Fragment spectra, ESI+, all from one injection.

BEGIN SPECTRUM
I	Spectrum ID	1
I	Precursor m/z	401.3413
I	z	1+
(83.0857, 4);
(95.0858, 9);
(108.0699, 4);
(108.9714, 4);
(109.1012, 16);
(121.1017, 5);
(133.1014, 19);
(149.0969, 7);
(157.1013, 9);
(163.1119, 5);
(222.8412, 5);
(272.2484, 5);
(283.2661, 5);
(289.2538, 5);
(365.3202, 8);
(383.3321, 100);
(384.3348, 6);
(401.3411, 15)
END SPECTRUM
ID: Composition C27H45O2+; not identified further. Likely class: Steroids and steroid derivatives. Eluted at 6.9 min.
Peak formulas, by exact mass: m/z 83.0857 C6H11+ | m/z 95.0858 C7H11+ | m/z 109.1012 C8H13+ | m/z 121.1017 C9H13+ | m/z 133.1014 C10H13+ | m/z 149.0969 C10H13O+ | m/z 157.1013 C12H13+ | m/z 163.1119 C11H15O+ | m/z 289.2538 C20H33O+ | m/z 365.3202 C27H41+ (loss of 2 H2O) | m/z 383.3321 C27H43O+ (loss of H2O) | m/z 401.3411 C27H45O2+ (precursor)

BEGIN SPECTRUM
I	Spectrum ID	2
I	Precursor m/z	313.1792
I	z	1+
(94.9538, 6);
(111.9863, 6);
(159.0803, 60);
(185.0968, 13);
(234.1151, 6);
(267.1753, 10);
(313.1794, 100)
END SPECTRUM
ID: Composition C20H25O3+; not identified further. Eluted at 6.9 min.
Peak formulas, by exact mass: m/z 159.0803 C11H11O+ | m/z 185.0968 C13H13O+ | m/z 267.1753 C19H23O+ (loss of CH2O2) | m/z 313.1794 C20H25O3+ (precursor)

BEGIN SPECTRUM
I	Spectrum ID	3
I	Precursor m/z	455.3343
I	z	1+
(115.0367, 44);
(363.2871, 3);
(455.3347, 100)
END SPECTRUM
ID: Likely formula C24H48O6 ([M+Na]+, ion C24H48NaO6+). Likely class: Fatty Acyls. Eluted at 7.0 min.
Peak formulas, by exact mass: m/z 115.0367 C3H8NaO3+ | m/z 363.2871 C21H40NaO3+ (loss of C3H8O3) | m/z 455.3347 C24H48NaO6+ (precursor)

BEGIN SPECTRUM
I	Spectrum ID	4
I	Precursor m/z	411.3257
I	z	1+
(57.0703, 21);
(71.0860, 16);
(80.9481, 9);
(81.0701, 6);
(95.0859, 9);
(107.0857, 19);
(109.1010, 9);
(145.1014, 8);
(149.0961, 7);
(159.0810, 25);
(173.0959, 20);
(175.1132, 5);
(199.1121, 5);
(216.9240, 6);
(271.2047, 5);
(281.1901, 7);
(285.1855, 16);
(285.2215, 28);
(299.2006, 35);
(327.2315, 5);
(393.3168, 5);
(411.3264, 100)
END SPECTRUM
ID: Composition C28H43O2+; not identified further. Eluted at 7.0 min.
Peak formulas, by exact mass: m/z 57.0703 C4H9+ | m/z 71.0860 C5H11+ | m/z 81.0701 C6H9+ | m/z 95.0859 C7H11+ | m/z 107.0857 C8H11+ | m/z 109.1010 C8H13+ | m/z 145.1014 C11H13+ | m/z 149.0961 C10H13O+ | m/z 159.0810 C11H11O+ | m/z 173.0959 C12H13O+ | m/z 199.1121 C14H15O+ | m/z 281.1901 C20H25O+ | m/z 285.1855 C19H25O2+ | m/z 285.2215 C20H29O+ | m/z 299.2006 C20H27O2+ | m/z 327.2315 C22H31O2+ (loss of C6H12) | m/z 393.3168 C28H41O+ (loss of H2O) | m/z 411.3264 C28H43O2+ (precursor)

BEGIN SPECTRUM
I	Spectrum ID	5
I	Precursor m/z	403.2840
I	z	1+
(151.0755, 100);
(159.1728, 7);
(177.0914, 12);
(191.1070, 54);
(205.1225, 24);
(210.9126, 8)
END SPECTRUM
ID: Composition C25H39O4+; not identified further. Eluted at 7.1 min.
Peak formulas, by exact mass: m/z 151.0755 C9H11O2+ | m/z 177.0914 C11H13O2+ | m/z 191.1070 C12H15O2+ | m/z 205.1225 C13H17O2+

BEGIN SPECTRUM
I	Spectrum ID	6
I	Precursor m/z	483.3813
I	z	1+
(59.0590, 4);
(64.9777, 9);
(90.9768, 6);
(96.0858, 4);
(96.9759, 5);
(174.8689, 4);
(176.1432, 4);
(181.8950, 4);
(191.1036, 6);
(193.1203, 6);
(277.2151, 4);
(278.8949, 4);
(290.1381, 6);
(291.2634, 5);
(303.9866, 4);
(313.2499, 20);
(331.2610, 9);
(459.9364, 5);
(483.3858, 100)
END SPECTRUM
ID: No confident match or formula. Eluted at 7.3 min.

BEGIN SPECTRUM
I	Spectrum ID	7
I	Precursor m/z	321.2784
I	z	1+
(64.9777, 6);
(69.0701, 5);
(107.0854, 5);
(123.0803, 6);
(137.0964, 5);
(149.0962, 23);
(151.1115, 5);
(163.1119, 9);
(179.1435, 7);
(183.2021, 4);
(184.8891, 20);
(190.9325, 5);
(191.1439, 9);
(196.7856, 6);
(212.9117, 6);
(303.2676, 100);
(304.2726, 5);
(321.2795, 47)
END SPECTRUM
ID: Likely formula C21H36O2 ([M+H]+, ion C21H37O2+). Eluted at 7.3 min.
Peak formulas, by exact mass: m/z 69.0701 C5H9+ | m/z 107.0854 C8H11+ | m/z 123.0803 C8H11O+ | m/z 137.0964 C9H13O+ | m/z 149.0962 C10H13O+ | m/z 151.1115 C10H15O+ | m/z 163.1119 C11H15O+ | m/z 179.1435 C12H19O+ | m/z 191.1439 C13H19O+ | m/z 303.2676 C21H35O+ (loss of H2O) | m/z 321.2795 C21H37O2+ (precursor)

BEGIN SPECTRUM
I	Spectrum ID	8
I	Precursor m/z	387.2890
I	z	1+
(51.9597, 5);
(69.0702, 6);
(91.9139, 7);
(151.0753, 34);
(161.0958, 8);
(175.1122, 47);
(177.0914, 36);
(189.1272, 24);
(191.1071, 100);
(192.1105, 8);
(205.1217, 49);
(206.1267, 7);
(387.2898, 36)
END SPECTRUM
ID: Ion formula probably C25H39O3+. Eluted at 7.4 min.
Peak formulas, by exact mass: m/z 69.0702 C5H9+ | m/z 151.0753 C9H11O2+ | m/z 161.0958 C11H13O+ | m/z 175.1122 C12H15O+ | m/z 177.0914 C11H13O2+ | m/z 189.1272 C13H17O+ | m/z 191.1071 C12H15O2+ | m/z 205.1217 C13H17O2+ | m/z 387.2898 C25H39O3+ (precursor)

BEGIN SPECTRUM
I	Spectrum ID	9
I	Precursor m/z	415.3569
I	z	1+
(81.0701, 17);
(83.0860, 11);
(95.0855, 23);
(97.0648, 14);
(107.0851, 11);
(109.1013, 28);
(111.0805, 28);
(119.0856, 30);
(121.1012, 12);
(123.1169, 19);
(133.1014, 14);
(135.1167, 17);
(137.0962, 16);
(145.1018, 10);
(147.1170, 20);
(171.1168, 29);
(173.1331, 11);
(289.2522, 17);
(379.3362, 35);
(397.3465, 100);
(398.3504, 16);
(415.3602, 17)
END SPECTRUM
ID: Likely formula C28H46O2 ([M+H]+, ion C28H47O2+). Likely class: Steroids and steroid derivatives. Eluted at 7.4 min.
Peak formulas, by exact mass: m/z 81.0701 C6H9+ | m/z 83.0860 C6H11+ | m/z 95.0855 C7H11+ | m/z 97.0648 C6H9O+ | m/z 107.0851 C8H11+ | m/z 109.1013 C8H13+ | m/z 111.0805 C7H11O+ | m/z 119.0856 C9H11+ | m/z 121.1012 C9H13+ | m/z 123.1169 C9H15+ | m/z 133.1014 C10H13+ | m/z 135.1167 C10H15+ | m/z 137.0962 C9H13O+ | m/z 145.1018 C11H13+ | m/z 147.1170 C11H15+ | m/z 171.1168 C13H15+ | m/z 173.1331 C13H17+ | m/z 289.2522 C20H33O+ | m/z 379.3362 C28H43+ (loss of 2 H2O) | m/z 397.3465 C28H45O+ (loss of H2O) | m/z 415.3602 C28H47O2+ (precursor)

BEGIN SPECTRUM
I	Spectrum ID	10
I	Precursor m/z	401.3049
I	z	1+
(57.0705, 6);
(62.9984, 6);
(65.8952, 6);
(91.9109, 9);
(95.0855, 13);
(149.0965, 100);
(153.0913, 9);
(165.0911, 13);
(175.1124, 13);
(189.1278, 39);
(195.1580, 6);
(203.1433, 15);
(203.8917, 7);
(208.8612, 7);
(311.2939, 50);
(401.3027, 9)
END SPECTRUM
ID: Ion formula probably C26H41O3+. Eluted at 7.7 min.
Peak formulas, by exact mass: m/z 57.0705 C4H9+ | m/z 95.0855 C7H11+ | m/z 149.0965 C10H13O+ | m/z 153.0913 C9H13O2+ | m/z 165.0911 C10H13O2+ | m/z 175.1124 C12H15O+ | m/z 189.1278 C13H17O+ | m/z 203.1433 C14H19O+ | m/z 401.3027 C26H41O3+ (precursor)

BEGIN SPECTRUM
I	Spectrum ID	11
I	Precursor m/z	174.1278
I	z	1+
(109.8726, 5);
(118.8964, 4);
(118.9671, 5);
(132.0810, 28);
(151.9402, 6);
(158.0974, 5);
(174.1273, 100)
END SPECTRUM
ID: Composition C12H16N+; not identified further. Eluted at 7.7 min.
Peak formulas, by exact mass: m/z 132.0810 C9H10N+ (loss of C3H6) | m/z 158.0974 C11H12N+ (loss of CH4) | m/z 174.1273 C12H16N+ (precursor)

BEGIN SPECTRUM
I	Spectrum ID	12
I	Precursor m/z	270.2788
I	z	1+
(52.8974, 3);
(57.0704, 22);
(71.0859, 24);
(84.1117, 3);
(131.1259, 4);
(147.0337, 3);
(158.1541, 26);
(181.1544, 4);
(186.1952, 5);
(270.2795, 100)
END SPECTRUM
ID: Likely formula C17H35NO ([M+H]+, ion C17H36NO+). Eluted at 7.8 min.
Peak formulas, by exact mass: m/z 57.0704 C4H9+ | m/z 71.0859 C5H11+ | m/z 158.1541 C9H20NO+ | m/z 270.2795 C17H36NO+ (precursor)
Possible structures for C17H35NO [M+H]+ (probability): N,N-bis(2-ethylhexyl)formamide, CCCCC(CC)CN(C=O)CC(CC)CCCC: 28% | N,N-dioctylformamide, CCCCCCCCN(C=O)CCCCCCCC: 6% | N-octylnonanamide, CCCCCCCCNC(=O)CCCCCCCC: 4% | other: 62%

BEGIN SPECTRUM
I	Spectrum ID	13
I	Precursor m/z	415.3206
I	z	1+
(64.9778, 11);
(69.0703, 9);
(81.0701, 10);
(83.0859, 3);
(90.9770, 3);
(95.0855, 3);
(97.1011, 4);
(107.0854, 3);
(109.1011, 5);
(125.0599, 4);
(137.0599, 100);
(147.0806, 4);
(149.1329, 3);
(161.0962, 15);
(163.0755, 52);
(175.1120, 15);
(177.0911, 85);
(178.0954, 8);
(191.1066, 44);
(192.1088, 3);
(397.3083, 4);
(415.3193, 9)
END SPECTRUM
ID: Composition C27H43O3+; not identified further. Likely class: Prenol lipids. Eluted at 8.0 min.
Peak formulas, by exact mass: m/z 69.0703 C5H9+ | m/z 81.0701 C6H9+ | m/z 109.1011 C8H13+ | m/z 137.0599 C8H9O2+ | m/z 161.0962 C11H13O+ | m/z 163.0755 C10H11O2+ | m/z 175.1120 C12H15O+ | m/z 177.0911 C11H13O2+ | m/z 191.1066 C12H15O2+ | m/z 415.3193 C27H43O3+ (precursor)

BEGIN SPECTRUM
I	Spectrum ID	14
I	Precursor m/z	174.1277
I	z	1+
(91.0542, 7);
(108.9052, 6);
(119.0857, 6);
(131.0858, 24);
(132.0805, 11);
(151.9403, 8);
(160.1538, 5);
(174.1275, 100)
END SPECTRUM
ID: Likely formula C12H15N ([M+H]+, ion C12H16N+). Likely class: Benzene and substituted derivatives. Eluted at 8.3 min.
Peak formulas, by exact mass: m/z 91.0542 C7H7+ (loss of C5H9N) | m/z 119.0857 C9H11+ (loss of C3H5N) | m/z 131.0858 C10H11+ (loss of C2H5N) | m/z 132.0805 C9H10N+ (loss of C3H6) | m/z 174.1275 C12H16N+ (precursor)
Possible structures for C12H15N [M+H]+ (probability): MPTP, CN1CC=C(c2ccccc2)CC1: 46% | 1-[(1R)-1-methyl-2,3-dihydroinden-1-yl]ethanimine, CC(=N)C1(C)CCc2ccccc21: 5% | N-[(E)-2-(3-methylphenyl)prop-1-enyl]ethanimine, CC=NC=C(C)c1cccc(C)c1: 4% | other: 45%

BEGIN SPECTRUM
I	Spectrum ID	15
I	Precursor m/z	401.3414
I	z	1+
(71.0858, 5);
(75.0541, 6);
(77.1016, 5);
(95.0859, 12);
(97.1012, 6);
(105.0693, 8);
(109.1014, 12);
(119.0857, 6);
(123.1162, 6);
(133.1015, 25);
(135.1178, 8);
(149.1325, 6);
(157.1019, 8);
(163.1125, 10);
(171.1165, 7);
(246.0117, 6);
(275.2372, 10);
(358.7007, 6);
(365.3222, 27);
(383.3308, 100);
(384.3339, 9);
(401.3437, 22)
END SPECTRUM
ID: Composition C27H45O2+; not identified further. Likely class: Steroids and steroid derivatives. Eluted at 8.4 min.
Peak formulas, by exact mass: m/z 71.0858 C5H11+ | m/z 95.0859 C7H11+ | m/z 97.1012 C7H13+ | m/z 105.0693 C8H9+ | m/z 109.1014 C8H13+ | m/z 119.0857 C9H11+ | m/z 123.1162 C9H15+ | m/z 133.1015 C10H13+ | m/z 135.1178 C10H15+ | m/z 149.1325 C11H17+ | m/z 157.1019 C12H13+ | m/z 163.1125 C11H15O+ | m/z 171.1165 C13H15+ | m/z 275.2372 C19H31O+ | m/z 383.3308 C27H43O+ (loss of H2O) | m/z 401.3437 C27H45O2+ (precursor)

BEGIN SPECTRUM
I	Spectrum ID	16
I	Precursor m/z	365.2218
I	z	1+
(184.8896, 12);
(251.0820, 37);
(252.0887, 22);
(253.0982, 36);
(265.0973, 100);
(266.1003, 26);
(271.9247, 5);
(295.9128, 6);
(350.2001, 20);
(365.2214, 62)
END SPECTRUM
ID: Likely formula C23H28N2O2 ([M+H]+, ion C23H29N2O2+). Likely class: Anthracenes. Eluted at 8.4 min.
Peak formulas, by exact mass: m/z 251.0820 C15H11N2O2+ | m/z 252.0887 C15H12N2O2+• | m/z 253.0982 C15H13N2O2+ | m/z 265.0973 C16H13N2O2+ | m/z 350.2001 C22H26N2O2+• | m/z 365.2214 C23H29N2O2+ (precursor)
Possible structures for C23H28N2O2 [M+H]+ (probability): 1-(methylamino)-4-(octylamino)anthracene-9,10-dione, CCCCCCCCNc1ccc(NC)c2c1C(=O)c1ccccc1C2=O: 47% | 1-(2-ethylhexylamino)-4-(methylamino)anthracene-9,10-dione, CCCCC(CC)CNc1ccc(NC)c2c1C(=O)c1ccccc1C2=O: 18% | other: 35%

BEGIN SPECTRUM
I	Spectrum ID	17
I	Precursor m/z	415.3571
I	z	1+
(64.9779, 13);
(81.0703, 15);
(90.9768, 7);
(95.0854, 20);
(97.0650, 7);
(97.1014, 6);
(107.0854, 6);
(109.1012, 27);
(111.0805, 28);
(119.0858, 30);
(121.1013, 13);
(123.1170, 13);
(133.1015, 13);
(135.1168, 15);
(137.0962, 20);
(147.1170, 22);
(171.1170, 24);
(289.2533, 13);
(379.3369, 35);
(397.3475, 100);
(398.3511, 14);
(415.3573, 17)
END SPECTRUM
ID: Likely formula C28H46O2 ([M+H]+, ion C28H47O2+). Likely class: Steroids and steroid derivatives. Eluted at 8.8 min.
Peak formulas, by exact mass: m/z 81.0703 C6H9+ | m/z 95.0854 C7H11+ | m/z 97.0650 C6H9O+ | m/z 97.1014 C7H13+ | m/z 107.0854 C8H11+ | m/z 109.1012 C8H13+ | m/z 111.0805 C7H11O+ | m/z 119.0858 C9H11+ | m/z 121.1013 C9H13+ | m/z 123.1170 C9H15+ | m/z 133.1015 C10H13+ | m/z 135.1168 C10H15+ | m/z 137.0962 C9H13O+ | m/z 147.1170 C11H15+ | m/z 171.1170 C13H15+ | m/z 289.2533 C20H33O+ | m/z 379.3369 C28H43+ (loss of 2 H2O) | m/z 397.3475 C28H45O+ (loss of H2O) | m/z 415.3573 C28H47O2+ (precursor)

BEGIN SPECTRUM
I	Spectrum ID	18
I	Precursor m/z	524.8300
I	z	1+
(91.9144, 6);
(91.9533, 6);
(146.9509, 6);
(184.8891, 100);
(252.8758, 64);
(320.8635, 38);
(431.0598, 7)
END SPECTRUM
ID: No annotation. Eluted at 9.1 min.

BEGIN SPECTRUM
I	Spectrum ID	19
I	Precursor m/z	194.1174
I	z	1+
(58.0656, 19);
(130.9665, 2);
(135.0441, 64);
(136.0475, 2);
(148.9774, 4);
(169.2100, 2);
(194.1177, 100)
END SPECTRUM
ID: Likely formula C11H15NO2 ([M+H]+, ion C11H16NO2+). Eluted at 9.3 min.
Peak formulas, by exact mass: m/z 58.0656 C3H8N+ | m/z 135.0441 C8H7O2+ (loss of C3H9N) | m/z 194.1177 C11H16NO2+ (precursor)
Possible structures for C11H15NO2 [M+H]+ (probability): 1,3-Benzodioxolylbutanamine, CCC(N)Cc1ccc2c(c1)OCO2: 10% | 3-[[ethyl(methyl)amino]methyl]benzoic acid, CCN(C)Cc1cccc(C(=O)O)c1: 5% | CNC(C)Cc1cccc(C(=O)O)c1 (in silico): 3% | other: 82%

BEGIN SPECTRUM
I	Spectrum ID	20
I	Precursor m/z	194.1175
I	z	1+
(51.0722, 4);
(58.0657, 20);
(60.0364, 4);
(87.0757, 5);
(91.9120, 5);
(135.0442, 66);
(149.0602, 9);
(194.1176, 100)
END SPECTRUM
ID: Likely formula C11H15NO2 ([M+H]+, ion C11H16NO2+). Eluted at 9.8 min.
Peak formulas, by exact mass: m/z 58.0657 C3H8N+ | m/z 135.0442 C8H7O2+ (loss of C3H9N) | m/z 149.0602 C9H9O2+ (loss of C2H7N) | m/z 194.1176 C11H16NO2+ (precursor)
Possible structures for C11H15NO2 [M+H]+ (probability): 1,3-Benzodioxolylbutanamine, CCC(N)Cc1ccc2c(c1)OCO2: 8% | CNC(C)Cc1cccc(C(=O)O)c1 (in silico): 3% | other: 89%

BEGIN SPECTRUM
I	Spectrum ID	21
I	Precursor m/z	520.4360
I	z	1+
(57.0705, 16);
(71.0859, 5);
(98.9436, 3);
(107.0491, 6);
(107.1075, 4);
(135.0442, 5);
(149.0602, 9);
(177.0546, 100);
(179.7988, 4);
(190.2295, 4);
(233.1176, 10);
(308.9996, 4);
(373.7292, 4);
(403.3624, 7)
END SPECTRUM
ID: Likely formula C32H54O4 ([M+NH4]+, ion C32H58NO4+). Eluted at 10.0 min.
Peak formulas, by exact mass: m/z 57.0705 C4H9+ | m/z 71.0859 C5H11+ | m/z 107.0491 C7H7O+ | m/z 135.0442 C8H7O2+ | m/z 149.0602 C9H9O2+ | m/z 177.0546 C10H9O3+ | m/z 233.1176 C14H17O3+

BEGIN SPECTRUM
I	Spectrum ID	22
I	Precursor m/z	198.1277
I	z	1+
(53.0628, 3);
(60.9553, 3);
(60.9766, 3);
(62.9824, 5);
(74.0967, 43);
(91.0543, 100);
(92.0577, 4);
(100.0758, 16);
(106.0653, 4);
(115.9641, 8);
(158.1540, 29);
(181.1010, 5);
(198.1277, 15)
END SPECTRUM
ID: Composition C14H16N+; not identified further. Likely class: Benzene and substituted derivatives. Eluted at 11.1 min.
Peak formulas, by exact mass: m/z 91.0543 C7H7+ | m/z 106.0653 C7H8N+ (loss of C7H8) | m/z 181.1010 C14H13+ (loss of NH3) | m/z 198.1277 C14H16N+ (precursor)

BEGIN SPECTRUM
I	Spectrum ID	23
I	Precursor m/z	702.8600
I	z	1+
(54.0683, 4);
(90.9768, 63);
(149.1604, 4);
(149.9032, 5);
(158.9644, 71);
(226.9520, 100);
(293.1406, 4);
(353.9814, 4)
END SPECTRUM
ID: Unassigned. Eluted at 11.3 min.

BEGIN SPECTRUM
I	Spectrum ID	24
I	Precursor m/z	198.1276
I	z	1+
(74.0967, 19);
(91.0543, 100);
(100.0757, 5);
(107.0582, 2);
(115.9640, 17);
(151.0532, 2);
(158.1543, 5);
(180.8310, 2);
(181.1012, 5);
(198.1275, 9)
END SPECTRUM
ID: Composition C14H16N+; not identified further. Likely class: Benzene and substituted derivatives. Eluted at 11.7 min.
Peak formulas, by exact mass: m/z 91.0543 C7H7+ | m/z 181.1012 C14H13+ (loss of NH3) | m/z 198.1275 C14H16N+ (precursor)

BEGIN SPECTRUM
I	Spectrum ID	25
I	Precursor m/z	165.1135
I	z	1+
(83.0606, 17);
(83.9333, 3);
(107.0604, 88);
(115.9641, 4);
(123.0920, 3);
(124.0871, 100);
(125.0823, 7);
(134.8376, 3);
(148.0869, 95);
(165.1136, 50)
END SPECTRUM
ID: Composition C8H13N4+; not identified further. Eluted at 11.7 min.
Peak formulas, by exact mass: m/z 83.0606 C4H7N2+ (loss of C4H6N2) | m/z 107.0604 C6H7N2+ (loss of C2H6N2) | m/z 124.0871 C6H10N3+ (loss of C2H3N) | m/z 125.0823 C5H9N4+ (loss of C3H4) | m/z 148.0869 C8H10N3+ (loss of NH3) | m/z 165.1136 C8H13N4+ (precursor)

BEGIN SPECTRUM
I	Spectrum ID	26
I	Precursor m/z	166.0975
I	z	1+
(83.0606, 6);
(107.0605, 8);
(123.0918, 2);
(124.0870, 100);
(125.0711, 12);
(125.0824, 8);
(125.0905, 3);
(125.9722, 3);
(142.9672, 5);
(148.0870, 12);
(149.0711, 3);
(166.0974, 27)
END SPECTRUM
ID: Likely formula C8H11N3O ([M+H]+, ion C8H12N3O+). Eluted at 11.7 min.
Peak formulas, by exact mass: m/z 83.0606 C4H7N2+ (loss of C4H5NO) | m/z 107.0605 C6H7N2+ (loss of C2H5NO) | m/z 124.0870 C6H10N3+ (loss of C2H2O) | m/z 125.0711 C6H9N2O+ (loss of C2H3N) | m/z 148.0870 C8H10N3+ (loss of H2O) | m/z 166.0974 C8H12N3O+ (precursor)
Possible structures for C8H11N3O [M+H]+ (probability): N-(2,5-dimethylpyrimidin-4-yl)acetamide, CC(=O)Nc1nc(C)ncc1C (in silico): 9% | CC(=O)Nc1cnc(C)nc1C (in silico): 4% | CC(=O)Nc1nc(C)cnc1C (in silico): 4% | other: 83%

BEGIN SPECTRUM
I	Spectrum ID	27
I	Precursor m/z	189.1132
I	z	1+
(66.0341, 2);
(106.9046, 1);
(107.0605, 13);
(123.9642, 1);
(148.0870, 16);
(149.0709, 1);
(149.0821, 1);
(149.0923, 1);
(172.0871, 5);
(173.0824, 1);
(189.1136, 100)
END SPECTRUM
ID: Composition C10H13N4+; not identified further. Eluted at 11.8 min.
Peak formulas, by exact mass: m/z 66.0341 C4H4N+ | m/z 107.0605 C6H7N2+ (loss of C4H6N2) | m/z 148.0870 C8H10N3+ (loss of C2H3N) | m/z 149.0821 C7H9N4+ (loss of C3H4) | m/z 172.0871 C10H10N3+ (loss of NH3) | m/z 173.0824 C9H9N4+ (loss of CH4) | m/z 189.1136 C10H13N4+ (precursor)

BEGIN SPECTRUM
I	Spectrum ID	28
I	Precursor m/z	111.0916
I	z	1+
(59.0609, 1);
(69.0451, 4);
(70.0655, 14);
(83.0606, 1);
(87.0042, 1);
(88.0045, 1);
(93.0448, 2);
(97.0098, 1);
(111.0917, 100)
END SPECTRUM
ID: Composition C6H11N2+; not identified further. Eluted at 11.8 min.
Peak formulas, by exact mass: m/z 69.0451 C3H5N2+ (loss of C3H6) | m/z 70.0655 C4H8N+ (loss of C2H3N) | m/z 83.0606 C4H7N2+ (loss of C2H4) | m/z 111.0917 C6H11N2+ (precursor)

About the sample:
Organism: Rattus norvegicus
Instrument: Q Exactive
Preparation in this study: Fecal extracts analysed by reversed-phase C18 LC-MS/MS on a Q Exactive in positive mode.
Treatment: control diet
Setting: chronic disruption of rhythms
Material: feces
Dataset: ONR Primary - Rat - fecal
Repository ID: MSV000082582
